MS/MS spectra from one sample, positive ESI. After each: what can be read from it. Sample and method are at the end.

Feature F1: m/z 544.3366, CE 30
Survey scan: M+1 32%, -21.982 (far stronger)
486.267  9
485.263  72 C23H43NaO7P+ loss of C3H9N
339.289  13
184.073  27
146.982  27 C2H5NaO4P+
104.107  100 C5H14NO+
86.097  21 C5H12N+
What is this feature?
LPC 18:1, C26H52NO7P, [M+Na]+ (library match). (lysophosphatidylcholine). It comes off at 805 s.

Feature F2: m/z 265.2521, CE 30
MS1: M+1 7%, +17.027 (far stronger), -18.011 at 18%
265.252  96 C18H33O+ precursor
247.242  53 C18H31+ loss of H2O
219.175  8
170.998  22
163.148  13 C12H19+
149.132  43 C11H17+
137.133  13 C10H17+
135.117  55 C10H15+
125.096  13 C8H13O+
123.117  22 C9H15+
121.101  55 C9H13+
111.117  44 C8H15+
111.081  18 C7H11O+
109.101  54 C8H13+
107.086  22 C8H11+
100.076  26
99.081  12 C6H11O+
97.102  84 C7H13+
97.065  14 C6H9O+
95.086  89 C7H11+
93.070  14 C7H9+
83.086  100 C6H11+
81.070  70 C6H9+
71.086  24 C5H11+
69.070  79 C5H9+
67.055  25 C5H7+
57.071  33 C4H9+
55.055  19 C4H7+
Which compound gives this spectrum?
Ion formula C18H33O+; adduct and structure open. Likely class: Fatty Acyls. (p = 1.00). It comes off at 805 s.

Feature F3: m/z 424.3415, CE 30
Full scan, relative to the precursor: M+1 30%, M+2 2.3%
424.341  21 C25H46NO4+ precursor
144.102  4 C7H14NO2+
97.101  4 C7H13+
85.029  100 C4H5O2+
83.086  7 C6H11+
69.070  9 C5H9+
60.081  16 C3H10N+
What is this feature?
Ion formula C25H46NO4+; adduct and structure open. Likely class: Fatty Acyls. (p = 1.00). It comes off at 806 s.

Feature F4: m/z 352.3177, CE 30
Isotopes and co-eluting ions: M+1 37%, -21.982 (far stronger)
352.318  100 C20H43NNaO2+ precursor
334.310  3
312.326  46 C20H42NO+ loss of HNaO
306.905  8
283.263  2 C18H35O2+ loss of C2H8NNa
274.879  2
261.222  3
184.073  4
123.117  2 C9H15+
109.101  2 C8H13+
97.065  3 C6H9O+
95.086  9 C7H11+
83.086  2 C6H11+
81.070  3 C6H9+
71.086  4 C5H11+
69.070  2 C5H9+
57.071  9 C4H9+
What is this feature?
Ion formula C20H43NNaO2+; adduct and structure open. Another ion of the same compound would help confirm this. (p = 0.98). It comes off at 806 s.

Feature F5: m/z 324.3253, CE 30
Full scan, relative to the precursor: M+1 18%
324.326  100 C21H42NO+ precursor
283.282  3
282.279  7 C18H36NO+ loss of C3H6
265.252  3 C18H33O+ loss of C3H9N
247.242  5 C18H31+ loss of C3H11NO
149.132  4 C11H17+
135.117  5 C10H15+
128.107  2 C7H14NO+
121.101  4 C9H13+
114.091  3 C6H12NO+
111.117  5 C8H15+
111.081  3 C7H11O+
109.101  4 C8H13+
107.086  2 C8H11+
100.076  4 C5H10NO+
97.101  9 C7H13+
97.065  3 C6H9O+
95.086  6 C7H11+
85.102  3 C6H13+
83.086  10 C6H11+
81.070  5 C6H9+
71.086  5 C5H11+
69.070  7 C5H9+
60.081  4 C3H10N+
59.074  7
58.066  32 C3H8N+
57.071  5 C4H9+
55.055  2 C4H7+
What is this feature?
Best ion formula, uncertain: C21H42NO+. (p = 0.63). It comes off at 810 s.

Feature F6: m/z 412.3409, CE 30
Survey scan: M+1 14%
412.341  23 C24H46NO4+ precursor
184.073  5
144.102  5 C7H14NO2+
85.029  100 C4H5O2+
60.081  14 C3H10N+
Identity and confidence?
CAR 17:1, C24H45NO4, [M+H]+; acylcarnitine by its class-specific fragments. It comes off at 810 s.

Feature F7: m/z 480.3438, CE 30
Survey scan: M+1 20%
480.345  30 C24H51NO6P+ precursor
240.099  17 C8H19NO5P+
184.073  35 C5H15NO4P+
181.026  20 C5H10O5P+
125.000  14 C2H6O4P+
104.107  100 C5H14NO+
86.097  37 C5H12N+
60.081  6 C3H10N+
What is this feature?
Ion formula C24H51NO6P+; adduct and structure open. Likely class: Glycerophospholipids. (p = 1.00). It comes off at 812 s.

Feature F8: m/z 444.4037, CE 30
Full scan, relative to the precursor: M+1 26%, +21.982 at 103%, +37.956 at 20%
444.405  100 C26H54NO4+ precursor
426.394  2 C26H52NO3+ loss of H2O
383.371  6
382.367  39 C24H48NO2+ loss of C2H6O2
339.345  2
338.341  17 C22H44NO+
296.224  2
132.102  3 C6H14NO2+
88.076  3 C4H10NO+
85.029  4 C4H5O2+
Best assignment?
Ion formula C26H54NO4+; adduct and structure open. (p = 0.99). It comes off at 812 s.
Possible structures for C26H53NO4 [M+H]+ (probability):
- 16% CCCCCCCCC=CCCCCCCCCN(CCOCCO)CCOCCO
- 84% not listed

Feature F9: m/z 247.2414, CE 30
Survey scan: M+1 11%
247.242  100 C18H31+ precursor
230.138  7
205.195  3 C15H25+ loss of C3H6
191.179  8 C14H23+ loss of C4H8
191.070  6
177.163  16 C13H21+ loss of C5H10
165.163  9 C12H21+ loss of C6H10
163.148  23 C12H19+ loss of C6H12
151.148  6 C11H19+ loss of C7H12
149.132  52 C11H17+ loss of C7H14
135.117  81 C10H15+
123.117  11 C9H15+
121.101  64 C9H13+
109.101  24 C8H13+
107.086  35 C8H11+
104.107  6
97.101  10 C7H13+
95.086  37 C7H11+
93.070  22 C7H9+
85.101  4 C6H13+
83.086  18 C6H11+
81.070  34 C6H9+
79.055  10 C6H7+
71.086  4 C5H11+
69.071  12 C5H9+
67.055  15 C5H7+
57.070  10 C4H9+
55.055  6 C4H7+
Best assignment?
Ion formula C18H31+; adduct and structure open. (p = 1.00). It comes off at 813 s.

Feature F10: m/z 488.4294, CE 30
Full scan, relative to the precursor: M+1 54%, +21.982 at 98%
488.431  44 C28H58NO5+ precursor
426.394  11 C26H52NO3+ loss of C2H6O2
382.368  27 C24H48NO2+
184.073  8
119.086  7 C9H11+
74.097  100
What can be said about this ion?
The ion is best explained as C28H58NO5+. It comes off at 813 s.

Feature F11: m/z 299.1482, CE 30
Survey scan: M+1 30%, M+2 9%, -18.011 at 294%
257.270  6
231.097  7
186.111  5
185.103  18
184.099  11
147.065  12 C6H11O4+
136.084  7
135.080  100 C9H11O+
129.055  32 C6H9O3+
111.044  22 C6H7O2+
109.102  5 C8H13+
107.086  37 C8H11+
103.039  10 C4H7O3+
99.044  4 C5H7O2+
95.086  8 C7H11+
87.044  8 C4H7O2+
85.102  10 C6H13+
85.029  18 C4H5O2+
83.086  6 C6H11+
83.050  22 C5H7O+
81.070  6 C6H9+
71.086  17 C5H11+
71.050  5 C4H7O+
69.070  5 C5H9+
69.034  66 C4H5O+
61.029  4 C2H5O2+
57.071  19 C4H9+
57.034  7 C3H5O+
What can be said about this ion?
Likely formula C15H22O6 ([M+H]+, ion C15H23O6+). (p = 0.95). It comes off at 815 s.
Possible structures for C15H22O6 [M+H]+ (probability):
- 14% Cc1ccc(C2OCC(O)C(C(O)C(O)CO)O2)cc1C
- 11% Cc1ccc(C2OC(CO)C(O)C(C(O)CO)O2)cc1C
- 5% Cc1ccc(C2OCC(O)C(C(O)C(O)CO)O2)c(C)c1
- 70% not listed

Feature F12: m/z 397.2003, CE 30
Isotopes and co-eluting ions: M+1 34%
120.089  6
119.086  100 C9H11+
Annotation?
Ion formula C24H29O5+; adduct and structure open. (p = 0.96). It comes off at 815 s.
Possible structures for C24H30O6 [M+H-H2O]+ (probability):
- 21% Dimethyldibenzylidene sorbitol, Cc1ccc(C2OC3COC(c4ccc(C)c(C)c4)OC3C(C(O)CO)O2)cc1C
- 7% Cc1ccc(C)c(C2OC3COC(c4cc(C)ccc4C)OC3C(C(O)CO)O2)c1
- 72% not listed

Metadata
Source: Mus musculus
Acquired on: Thermo Q Exactive Orbitrap
Sample metadata: material: kidney; strain: C57BL/6; time: day 21 after surgery; method: positive mode; treatment: unilateral ischemia-reperfusion (UIR); surgery: UIR
Study: The metabolomic resetting effect of FG4592 in AKI to CKD transition-day 21
